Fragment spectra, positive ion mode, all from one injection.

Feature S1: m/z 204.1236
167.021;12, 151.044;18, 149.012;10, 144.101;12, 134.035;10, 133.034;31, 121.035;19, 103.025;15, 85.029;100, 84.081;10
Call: Ion formula C9H18NO4+; adduct and structure open. RT = 0.3 min.
Annotated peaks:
144.101 C7H14NO2+
85.029 C4H5O2+
84.081 C5H10N+

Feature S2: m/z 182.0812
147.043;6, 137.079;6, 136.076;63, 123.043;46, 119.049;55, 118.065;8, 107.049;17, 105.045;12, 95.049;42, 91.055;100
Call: C9H11NO3, seen as [M+H]+. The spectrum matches Tyrosine, NC(Cc1ccc(O)cc1)C(=O)O (MSI level 2). Compound class: Organic acids and derivatives / Carboxylic acids and derivatives. RT = 0.4 min.
Annotated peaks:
147.043 C9H7O2+
136.076 C8H10NO+ tyrosine immonium
123.043 C7H7O2+
119.049 C8H7O+
118.065 C8H8N+
107.049 C7H7O+ hydroxybenzyl
95.049 C6H7O+
91.055 C7H7+ benzyl/tropylium

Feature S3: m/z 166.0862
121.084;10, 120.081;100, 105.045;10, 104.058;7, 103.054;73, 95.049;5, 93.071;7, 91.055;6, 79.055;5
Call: Putatively Phenylalanine (C9H11NO2, [M+H]+): NC(Cc1ccccc1)C(=O)O. (Organic acids and derivatives > Carboxylic acids and derivatives). RT = 0.5 min.
Annotated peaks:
120.081 C8H10N+ phenylalanine immonium
103.054 C8H7+
95.049 C6H7O+
93.071 C7H9+
91.055 C7H7+ benzyl/tropylium
79.055 C6H7+

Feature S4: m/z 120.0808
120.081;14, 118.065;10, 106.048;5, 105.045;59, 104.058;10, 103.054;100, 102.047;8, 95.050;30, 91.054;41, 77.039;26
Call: Ion formula C8H10N+; adduct and structure open. May be an in-source fragment. RT = 0.5 min.
Annotated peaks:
120.081 precursor
103.054 C8H7+
91.054 C7H7+
77.039 C6H5+

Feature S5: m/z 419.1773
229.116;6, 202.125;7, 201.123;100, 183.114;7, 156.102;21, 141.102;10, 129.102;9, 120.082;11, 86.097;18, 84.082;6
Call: C16H27N4O9+; most likely C16H26N4O9 as [M+H]+. No structure assigned. Likely class: Polypeptides. RT = 0.5 min.
Chance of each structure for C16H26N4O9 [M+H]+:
CC(C)CC(NC(=O)C(N)CC(=O)O)C(=O)NCC(=O)NC(CC(=O)O)C(=O)O (in silico) (0.10)
not listed (0.90)
Annotated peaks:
229.116 C5H17N4O6+
201.123 C9H17N2O3+
183.114 C9H15N2O2+
156.102 C8H14NO2+
141.102 C7H13N2O+
129.102 C6H13N2O+
120.082 C8H10N+
86.097 C5H12N+
84.082 C5H10N+

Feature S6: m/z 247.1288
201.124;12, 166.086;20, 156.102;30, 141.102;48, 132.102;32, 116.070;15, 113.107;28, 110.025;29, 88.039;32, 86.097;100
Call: C10H18N2O5, [M+H]+: aspartylleucine or an isomer (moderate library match). CC(C)CC(NC(=O)C(N)CC(=O)O)C(=O)O. Belongs to Organic acids and derivatives / Carboxylic acids and derivatives. RT = 0.6 min.
Annotated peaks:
201.124 C9H17N2O3+
166.086 C9H12NO2+
156.102 C8H14NO2+
141.102 C7H13N2O+
132.102 C6H14NO2+
116.070 C5H10NO2+
113.107 C6H13N2+
110.025 C5H4NO2+
88.039 C3H6NO2+
86.097 C5H12N+

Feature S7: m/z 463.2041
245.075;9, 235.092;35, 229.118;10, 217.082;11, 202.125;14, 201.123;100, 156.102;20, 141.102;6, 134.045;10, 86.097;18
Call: C18H31N4O10+; most likely C18H30N4O10 as [M+H]+. No structure assigned. Likely class: Polypeptides. RT = 0.6 min.
Chance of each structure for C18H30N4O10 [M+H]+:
Asp-Leu-Thr-Asp, CC(C)CC(NC(=O)C(N)CC(=O)O)C(=O)NC(C(=O)NC(CC(=O)O)C(=O)O)C(C)O (0.07)
CC(C)CC(NC(=O)C(N)CC(=O)O)C(=O)NC(CC(=O)O)C(=O)NC(C(=O)O)C(C)O (in silico) (0.03)
CCC(C)C(NC(=O)C(N)CC(=O)O)C(=O)NC(CC(=O)O)C(=O)NC(C(=O)O)C(C)O (in silico) (0.03)
not listed (0.87)
Annotated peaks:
235.092 C8H15N2O6+
229.118 C10H17N2O4+
217.082 C8H13N2O5+
201.123 C9H17N2O3+
156.102 C8H14NO2+
141.102 C7H13N2O+
134.045 C4H8NO4+
86.097 C5H12N+

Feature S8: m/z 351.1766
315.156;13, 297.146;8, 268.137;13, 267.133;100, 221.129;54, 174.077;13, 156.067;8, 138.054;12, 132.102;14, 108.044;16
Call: C14H27N2O8+; most likely C14H26N2O8 as [M+H]+. No structure assigned. Likely class: Carboxylic acids and derivatives. RT = 0.7 min.
Annotated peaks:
315.156 C14H23N2O6+
297.146 C14H21N2O5+
267.133 C13H19N2O4+
221.129 C12H17N2O2+
174.077 C7H12NO4+
156.067 C7H10NO3+
138.054 C7H8NO2+
132.102 C6H14NO2+
108.044 C6H6NO+

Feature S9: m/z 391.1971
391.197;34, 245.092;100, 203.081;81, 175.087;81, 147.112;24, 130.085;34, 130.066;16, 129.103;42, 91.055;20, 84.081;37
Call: C19H27N4O5+; most likely C19H26N4O5 as [M+H]+. No structure assigned. Likely class: Carboxylic acids and derivatives. RT = 0.7 min.
Chance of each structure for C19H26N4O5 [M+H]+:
NCCCCC(NC(=O)CC1NC(=O)C(Cc2ccccc2)NC1=O)C(=O)O (in silico) (0.19)
not listed (0.81)
Annotated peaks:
391.197 precursor
245.092 C13H13N2O3+
203.081 C11H11N2O2+
175.087 C10H11N2O+
147.112 C6H15N2O2+
130.066 C9H8N+
129.103 C6H13N2O+
91.055 C7H7+
84.081 C5H10N+

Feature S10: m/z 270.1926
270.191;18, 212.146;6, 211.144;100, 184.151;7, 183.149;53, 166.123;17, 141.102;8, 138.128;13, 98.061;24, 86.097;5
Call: C12H24N5O2+; most likely C12H23N5O2 as [M+H]+. No structure assigned. Likely class: Carboxylic acids and derivatives. RT = 0.7 min.
Chance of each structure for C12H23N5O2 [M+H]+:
cyclo(L-Leu-Arg), CC(C)CC1NC(=O)C(CCCNC(=N)N)NC1=O (0.44)
CCC(C)C1NC(=O)C(CCCNC(=N)N)NC1=O (in silico) (0.07)
not listed (0.49)
Annotated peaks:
270.191 precursor
211.144 C11H19N2O2+
183.149 C10H19N2O+
166.123 C10H16NO+
141.102 C7H13N2O+
138.128 C9H16N+
98.061 C5H8NO+
86.097 C5H12N+

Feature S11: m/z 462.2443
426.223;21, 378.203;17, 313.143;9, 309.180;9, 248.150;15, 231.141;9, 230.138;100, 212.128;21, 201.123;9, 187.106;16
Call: C20H36N3O9+; most likely C20H35N3O9 as [M+H]+. No structure assigned. Likely class: Carboxylic acids and derivatives. RT = 0.9 min.
Chance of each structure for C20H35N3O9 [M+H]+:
CCC(C)C(NCC(=O)C(O)C(O)C(O)CO)C(=O)N1CCCC1C(=O)NC(C)C(=O)O (in silico) (0.09)
CC(C)CC(NCC(=O)C(O)C(O)C(O)CO)C(=O)N1CCCC1C(=O)NC(C)C(=O)O (in silico) (0.09)
not listed (0.82)
Annotated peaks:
426.223 C20H32N3O7+
378.203 C19H28N3O5+
309.180 C16H25N2O4+
248.150 C11H22NO5+
230.138 C11H20NO4+
212.128 C11H18NO3+
201.123 C9H17N2O3+

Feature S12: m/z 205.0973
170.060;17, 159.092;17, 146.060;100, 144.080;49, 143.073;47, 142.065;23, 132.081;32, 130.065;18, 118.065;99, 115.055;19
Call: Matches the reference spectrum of Tryptophan. Formula C11H12N2O2, ion [M+H]+, structure C(=O)(O)C(N)Cc1c[nH]c2ccccc12. (Indoles and derivatives). RT = 0.9 min.
Annotated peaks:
170.060 C11H8NO+
159.092 C10H11N2+ tryptophan immonium
146.060 C9H8NO+
144.080 C10H10N+
142.065 C10H8N+
132.081 C9H10N+
130.065 C9H8N+ indolylmethyl (quinolinium)
118.065 C8H8N+
115.055 C9H7+

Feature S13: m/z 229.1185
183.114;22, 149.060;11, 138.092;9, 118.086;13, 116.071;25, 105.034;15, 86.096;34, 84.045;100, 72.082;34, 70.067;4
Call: Ion formula C10H17N2O4+; adduct and structure open. Likely class: Carboxylic acids and derivatives. RT = 0.9 min.
Annotated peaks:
183.114 C9H15N2O2+
149.060 C9H9O2+
138.092 C8H12NO+
118.086 C5H12NO2+
116.071 C5H10NO2+
105.034 C7H5O+
86.096 C5H12N+
84.045 C4H6NO+
72.082 C4H10N+
70.067 C4H8N+

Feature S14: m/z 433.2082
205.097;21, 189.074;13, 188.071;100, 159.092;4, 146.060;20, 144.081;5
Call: C21H29N4O6+; most likely C21H28N4O6 as [M+H]+. No structure assigned. RT = 1.0 min.
Annotated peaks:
205.097 C11H13N2O2+
188.071 C11H10NO2+
159.092 C10H11N2+
146.060 C9H8NO+
144.081 C10H10N+

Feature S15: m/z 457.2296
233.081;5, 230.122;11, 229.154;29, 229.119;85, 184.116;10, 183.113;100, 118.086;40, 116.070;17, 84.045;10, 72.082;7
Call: Ion formula C20H33N4O8+; adduct and structure open. Likely class: Carboxylic acids and derivatives. This ion alone may not settle the call. RT = 1.0 min.
Annotated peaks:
229.154 C11H21N2O3+
229.119 C10H17N2O4+
183.113 C9H15N2O2+
118.086 C5H12NO2+
116.070 C5H10NO2+
84.045 C4H6NO+
72.082 C4H10N+

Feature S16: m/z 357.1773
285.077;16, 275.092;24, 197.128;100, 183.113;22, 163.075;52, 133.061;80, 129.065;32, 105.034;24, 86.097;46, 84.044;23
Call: C15H25N4O6+; most likely C15H24N4O6 as [M+H]+. No structure assigned. RT = 1.0 min.
Chance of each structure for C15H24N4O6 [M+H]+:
CCC(C)C(NC(=O)C1CCC(=O)N1)C(=O)NC(CC(N)=O)C(=O)O (in silico) (0.16)
CC(C)CC(NC(=O)C1CCC(=O)N1)C(=O)NC(CC(N)=O)C(=O)O (in silico) (0.04)
not listed (0.80)
Annotated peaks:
197.128 C10H17N2O2+
183.113 C9H15N2O2+
163.075 C10H11O2+
133.061 C4H9N2O3+
129.065 C5H9N2O2+
105.034 C7H5O+
86.097 C5H12N+
84.044 C4H6NO+

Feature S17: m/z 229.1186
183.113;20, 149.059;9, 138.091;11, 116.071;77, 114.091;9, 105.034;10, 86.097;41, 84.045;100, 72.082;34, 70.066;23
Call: Ion formula C10H17N2O4+; adduct and structure open. Likely class: Carboxylic acids and derivatives. RT = 1.0 min.
Annotated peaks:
183.113 C9H15N2O2+
149.059 C9H9O2+
138.091 C8H12NO+
116.071 C5H10NO2+
114.091 C6H12NO+
105.034 C7H5O+
86.097 C5H12N+
84.045 C4H6NO+
72.082 C4H10N+
70.066 C4H8N+

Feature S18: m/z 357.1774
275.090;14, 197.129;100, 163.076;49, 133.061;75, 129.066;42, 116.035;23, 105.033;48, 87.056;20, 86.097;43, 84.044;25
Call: C15H25N4O6+; most likely C15H24N4O6 as [M+H]+. No structure assigned. RT = 1.0 min.
Chance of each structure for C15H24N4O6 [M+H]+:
CCC(C)C(NC(=O)C1CCC(=O)N1)C(=O)NC(CC(N)=O)C(=O)O (in silico) (0.16)
CC(C)CC(NC(=O)C1CCC(=O)N1)C(=O)NC(CC(N)=O)C(=O)O (in silico) (0.04)
not listed (0.80)
Annotated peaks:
197.129 C10H17N2O2+
163.076 C10H11O2+
133.061 C4H9N2O3+
129.066 C5H9N2O2+
116.035 C4H6NO3+
105.033 C7H5O+
87.056 C3H7N2O+
86.097 C5H12N+
84.044 C4H6NO+

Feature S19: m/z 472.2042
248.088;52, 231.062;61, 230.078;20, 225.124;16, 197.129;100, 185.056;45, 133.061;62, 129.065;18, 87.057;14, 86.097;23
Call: C19H30N5O9+; most likely C19H29N5O9 as [M+H]+. No structure assigned. RT = 1.1 min.
Annotated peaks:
248.088 C8H14N3O6+
231.062 C8H11N2O6+
230.078 C8H12N3O5+
225.124 C11H17N2O3+
197.129 C10H17N2O2+
185.056 C7H9N2O4+
133.061 C4H9N2O3+
87.057 C3H7N2O+
86.097 C5H12N+

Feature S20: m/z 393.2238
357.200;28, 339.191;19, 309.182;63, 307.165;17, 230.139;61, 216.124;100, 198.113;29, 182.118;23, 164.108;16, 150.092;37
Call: C17H33N2O8+; most likely C17H32N2O8 as [M+H]+. No structure assigned. Likely class: Carboxylic acids and derivatives. RT = 1.3 min.
Annotated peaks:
357.200 C17H29N2O6+
339.191 C17H27N2O5+
309.182 C16H25N2O4+
307.165 C16H23N2O4+
230.139 C11H20NO4+
216.124 C10H18NO4+
198.113 C10H16NO3+
182.118 C10H16NO2+
164.108 C10H14NO+
150.092 C9H12NO+

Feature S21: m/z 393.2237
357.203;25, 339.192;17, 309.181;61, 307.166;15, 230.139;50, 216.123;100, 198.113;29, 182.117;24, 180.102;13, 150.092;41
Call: C17H33N2O8+; most likely C17H32N2O8 as [M+H]+. No structure assigned. Likely class: Carboxylic acids and derivatives. RT = 1.3 min.
Annotated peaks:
357.203 C17H29N2O6+
339.192 C17H27N2O5+
309.181 C16H25N2O4+
307.166 C16H23N2O4+
230.139 C11H20NO4+
216.123 C10H18NO4+
198.113 C10H16NO3+
182.117 C10H16NO2+
180.102 C10H14NO2+
150.092 C9H12NO+

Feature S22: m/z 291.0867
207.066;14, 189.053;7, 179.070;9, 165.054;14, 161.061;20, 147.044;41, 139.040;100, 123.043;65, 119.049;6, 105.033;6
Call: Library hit: epicatechin; C15H14O6; [M+H]+; Oc1cc(O)c2c(c1)OC(c1ccc(O)c(O)c1)C(O)C2. The isomer 3`,4,4`,5,7-Pentahydroxyflavan (Oc1cc(O)c2c(c1)OC(c1ccc(O)c(O)c1)CC2O) fits about as well. Belongs to Flavonoids. RT = 1.4 min.
Annotated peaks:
207.066 C11H11O4+
179.070 C10H11O3+
165.054 C9H9O3+
161.061 C10H9O2+
147.044 C9H7O2+
139.040 C7H7O3+
123.043 C7H7O2+
119.049 C8H7O+

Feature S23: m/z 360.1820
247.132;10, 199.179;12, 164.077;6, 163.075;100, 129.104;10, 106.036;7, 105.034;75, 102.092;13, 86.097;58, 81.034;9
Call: Ion formula C20H26NO5+; adduct and structure open. Likely class: Benzene and substituted derivatives. RT = 1.4 min.
Annotated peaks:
247.132 C15H19O3+
163.075 C10H11O2+
105.034 C7H5O+
81.034 C5H5O+

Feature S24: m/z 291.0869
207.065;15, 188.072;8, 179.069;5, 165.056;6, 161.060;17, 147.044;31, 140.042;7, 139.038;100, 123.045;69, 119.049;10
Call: Neutral formula C15H14O6 ([M+H]+); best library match epicatechin, SMILES Oc1cc(O)c2c(c1)OC(c1ccc(O)c(O)c1)C(O)C2. Ambiguous: 3`,4,4`,5,7-Pentahydroxyflavan (Oc1cc(O)c2c(c1)OC(c1ccc(O)c(O)c1)CC2O) fits too. (Flavonoids). RT = 1.5 min.
Annotated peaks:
207.065 C11H11O4+
165.056 C9H9O3+
161.060 C10H9O2+
147.044 C9H7O2+
139.038 C7H7O3+
123.045 C7H7O2+
119.049 C8H7O+

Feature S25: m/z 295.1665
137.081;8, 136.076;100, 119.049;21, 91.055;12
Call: H-Tyr-Leu-OH, CC(C)CC(NC(=O)C(N)Cc1ccc(O)cc1)C(=O)O or a close isomer (C15H22N2O4, [M+H]+). Likely class: Carboxylic acids and derivatives. RT = 2.1 min.
Chance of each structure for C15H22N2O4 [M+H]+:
H-Tyr-Leu-OH, CC(C)CC(NC(=O)C(N)Cc1ccc(O)cc1)C(=O)O (0.41)
H-Tyr-Ile-OH, CCC(C)C(NC(=O)C(N)Cc1ccc(O)cc1)C(=O)O (0.09)
not listed (0.50)
Annotated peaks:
136.076 C8H10NO+
119.049 C8H7O+
91.055 C7H7+

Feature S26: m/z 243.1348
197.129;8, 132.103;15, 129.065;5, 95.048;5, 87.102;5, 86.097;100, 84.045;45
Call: Ion formula C11H19N2O4+; adduct and structure open. Likely class: Carboxylic acids and derivatives. RT = 2.4 min.
Annotated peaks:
197.129 C10H17N2O2+
132.103 C6H14NO2+
129.065 C5H9N2O2+
95.048 C6H7O+
86.097 C5H12N+
84.045 C4H6NO+

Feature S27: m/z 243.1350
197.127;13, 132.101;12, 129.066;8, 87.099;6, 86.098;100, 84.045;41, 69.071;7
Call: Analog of Pyroglutamylvaline (CC(C)C(NC(=O)C1CCC(=O)N1)C(=O)O); mass difference +14.0157, +CH2. (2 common, 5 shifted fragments) Ion C11H19N2O4+, neutral C11H18N2O4. Treat the relationship as a lead only. RT = 2.4 min.
Annotated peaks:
197.127 C10H17N2O2+
132.101 C6H14NO2+
129.066 C5H9N2O2+
86.098 C5H12N+
84.045 C4H6NO+
69.071 C5H9+

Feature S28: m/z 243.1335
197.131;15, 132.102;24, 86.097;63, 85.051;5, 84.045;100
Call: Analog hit: Pyroglutamylvaline | CC(C)C(NC(=O)C1CCC(=O)N1)C(=O)O | [M+H]+ | delta +14.0157 | +CH2. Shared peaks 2, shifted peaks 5. Likely C11H18N2O4, observed as [M+H]+. Suggests one more CH2 (methylated form or homolog). The link is tentative. RT = 2.6 min.
Annotated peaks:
197.131 C10H17N2O2+
132.102 C6H14NO2+
86.097 C5H12N+
84.045 C4H6NO+

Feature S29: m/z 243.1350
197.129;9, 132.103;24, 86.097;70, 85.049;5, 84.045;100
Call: Ion formula C11H19N2O4+; adduct and structure open. Likely class: Carboxylic acids and derivatives. RT = 2.6 min.
Annotated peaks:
197.129 C10H17N2O2+
132.103 C6H14NO2+
86.097 C5H12N+
84.045 C4H6NO+

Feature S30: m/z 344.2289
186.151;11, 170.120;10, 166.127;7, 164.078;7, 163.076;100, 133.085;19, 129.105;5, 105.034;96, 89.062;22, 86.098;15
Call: heptaethylene glycol, OCCOCCOCCOCCOCCOCCOCCO; C14H30O8, [M+NH4]+. No standard was run. RT = 2.6 min.
Chance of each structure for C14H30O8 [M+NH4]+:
heptaethylene glycol, OCCOCCOCCOCCOCCOCCOCCO (0.92)
not listed (0.08)
Annotated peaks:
186.151 C10H20NO2+
170.120 C9H16NO2+
163.076 C10H11O2+
133.085 C6H13O3+
105.034 C7H5O+

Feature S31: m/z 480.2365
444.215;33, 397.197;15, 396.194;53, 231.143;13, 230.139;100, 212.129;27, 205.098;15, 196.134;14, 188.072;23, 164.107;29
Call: C23H34N3O8+; most likely C23H33N3O8 as [M+H]+. No structure assigned. Likely class: Carboxylic acids and derivatives. RT = 2.9 min.
Chance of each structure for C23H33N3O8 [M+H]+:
CC(C)CC(NCC(=O)C(O)C(O)C(O)CO)C(=O)NC(Cc1c[nH]c2ccccc12)C(=O)O (in silico) (0.15)
CCC(C)C(NCC(=O)C(O)C(O)C(O)CO)C(=O)NC(Cc1c[nH]c2ccccc12)C(=O)O (in silico) (0.04)
not listed (0.81)
Annotated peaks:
444.215 C23H30N3O6+
396.194 C22H26N3O4+
230.139 C11H20NO4+
212.129 C11H18NO3+
205.098 C11H13N2O2+
196.134 C11H18NO2+
188.072 C11H10NO2+
164.107 C10H14NO+

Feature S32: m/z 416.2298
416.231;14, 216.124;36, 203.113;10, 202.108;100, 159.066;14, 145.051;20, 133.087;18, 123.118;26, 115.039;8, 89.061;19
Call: C20H34NO8+; most likely C20H33NO8 as [M+H]+. No structure assigned. RT = 3.0 min.
Annotated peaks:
416.231 precursor
216.124 C10H18NO4+
202.108 C9H16NO4+
159.066 C7H11O4+
145.051 C6H9O4+
133.087 C6H13O3+
123.118 C9H15+
115.039 C5H7O3+
89.061 C4H9O2+

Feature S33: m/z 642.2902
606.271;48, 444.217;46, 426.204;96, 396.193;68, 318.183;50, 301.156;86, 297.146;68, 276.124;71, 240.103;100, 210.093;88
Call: C29H44N3O13+; most likely C29H43N3O13 as [M+H]+. No structure assigned. Likely class: Carboxylic acids and derivatives. RT = 3.1 min.
Annotated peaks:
606.271 C29H40N3O11+
318.183 C17H24N3O3+
301.156 C17H21N2O3+
276.124 C15H18NO4+
240.103 C15H14NO2+
210.093 C14H12NO+

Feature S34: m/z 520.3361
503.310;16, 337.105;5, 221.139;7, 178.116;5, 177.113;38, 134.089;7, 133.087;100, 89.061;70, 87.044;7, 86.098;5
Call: Ion formula C22H50NO12+; adduct and structure open. Likely class: Organooxygen compounds. RT = 3.2 min.
Annotated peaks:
503.310 C22H47O12+
221.139 C10H21O5+
177.113 C8H17O4+
133.087 C6H13O3+
89.061 C4H9O2+
87.044 C4H7O2+

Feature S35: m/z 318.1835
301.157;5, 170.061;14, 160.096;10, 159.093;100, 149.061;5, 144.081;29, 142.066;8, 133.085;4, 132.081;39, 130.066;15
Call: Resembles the [M+H]+ spectrum of a known compound (CC(C)(NC(=O)C(N)Cc1c[nH]c2ccccc12)C(=O)O, m/z 290.1499); the precursor differs by +C2H4. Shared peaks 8, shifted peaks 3. Ion C17H24N3O3+, neutral C17H23N3O3. The link is tentative. RT = 3.3 min.
Annotated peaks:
301.157 C17H21N2O3+
170.061 C11H8NO+
159.093 C10H11N2+
144.081 C10H10N+
142.066 C10H8N+
132.081 C9H10N+
130.066 C9H8N+

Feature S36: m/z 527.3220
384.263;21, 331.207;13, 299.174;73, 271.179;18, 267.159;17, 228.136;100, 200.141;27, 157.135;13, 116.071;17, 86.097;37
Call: C24H43N6O7+; most likely C24H42N6O7 as [M+H]+. No structure assigned. Likely class: Polypeptides. RT = 3.4 min.
Annotated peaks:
331.207 C13H27N6O4+
299.174 C13H23N4O4+
228.136 C10H18N3O3+
200.141 C9H18N3O2+
157.135 C8H17N2O+
116.071 C5H10NO2+
86.097 C5H12N+

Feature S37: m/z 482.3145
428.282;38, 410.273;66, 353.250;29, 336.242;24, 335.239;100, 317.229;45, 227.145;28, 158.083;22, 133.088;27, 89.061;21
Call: C26H44NO7+; most likely C26H43NO7 as [M+H]+. No structure assigned. Likely class: Steroids and steroid derivatives. RT = 3.9 min.
Chance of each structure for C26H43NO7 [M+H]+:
CC(CCC(=O)NCC(=O)O)C1CCC2C3C(O)CC4C(O)C(O)CCC4(C)C3CC(O)C12C (0.06)
CC(CCC(=O)NCC(=O)O)C1CCC2C3C(O)C(O)C4CC(O)CCC4(C)C3CC(O)C12C (in silico) (0.05)
CC(CCC(=O)NCC(=O)O)C1CCC2C3C(O)CC4CC(O)CC(O)C4(C)C3CC(O)C12C (in silico) (0.03)
not listed (0.86)
Annotated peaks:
428.282 C26H38NO4+
410.273 C26H36NO3+
353.250 C24H33O2+
335.239 C24H31O+
317.229 C24H29+
227.145 C16H19O+
158.083 C7H12NO3+

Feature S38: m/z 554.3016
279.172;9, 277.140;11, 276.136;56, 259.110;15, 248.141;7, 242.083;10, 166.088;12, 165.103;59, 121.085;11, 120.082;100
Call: C29H40N5O6+; most likely C29H39N5O6 as [M+H]+. No structure assigned. Likely class: Polypeptides. RT = 4.0 min.
Chance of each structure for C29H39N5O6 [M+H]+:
CC(C)CC(NC(=O)C(CCC(N)=O)NC(=O)C(N)Cc1ccccc1)C(=O)NC(Cc1ccccc1)C(=O)O (in silico) (0.11)
CCC(C)C(NC(=O)C(CCC(N)=O)NC(=O)C(N)Cc1ccccc1)C(=O)NC(Cc1ccccc1)C(=O)O (in silico) (0.06)
not listed (0.83)
Annotated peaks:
279.172 C15H23N2O3+
248.141 C13H18N3O2+
242.083 C14H12NO3+
166.088 C9H12NO2+
165.103 C9H13N2O+
120.082 C8H10N+

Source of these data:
Source: Homo sapiens
Instrument: maXis
Preparation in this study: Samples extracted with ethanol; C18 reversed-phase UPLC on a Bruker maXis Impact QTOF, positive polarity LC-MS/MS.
Material: feces
Clinical group: healthy late preterm infant
Method: C18 RP-UPLC maXis Impact positive mode
Keywords: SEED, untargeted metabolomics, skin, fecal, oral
